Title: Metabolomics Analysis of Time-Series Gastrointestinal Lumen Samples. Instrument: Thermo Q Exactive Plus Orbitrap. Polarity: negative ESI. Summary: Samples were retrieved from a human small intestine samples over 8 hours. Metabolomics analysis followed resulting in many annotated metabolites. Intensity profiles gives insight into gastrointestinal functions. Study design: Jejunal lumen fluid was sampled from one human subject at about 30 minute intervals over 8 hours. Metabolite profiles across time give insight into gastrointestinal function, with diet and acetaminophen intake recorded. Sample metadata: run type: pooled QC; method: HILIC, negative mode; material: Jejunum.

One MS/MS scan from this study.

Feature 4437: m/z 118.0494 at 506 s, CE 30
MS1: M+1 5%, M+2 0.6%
{72.0075|42.1 "C2H2NO2- (loss of C2H6O)"; 74.0232|100.0 "C2H4NO2- (loss of C2H4O)"; 118.0492|19.6 "C4H8NO3- (precursor)"}
Call: Likely formula C4H9NO3 ([M-H]-, ion C4H8NO3-).
Structure candidates for C4H9NO3 [M-H]-, most likely first: threonine, CC(O)C(N)C(=O)O (0.10) | 2,3-dihydroxybutanamide, CC(O)C(O)C(N)=O (0.08) | O-methylserine, COCC(N)C(=O)O (0.05) | something else (0.77)
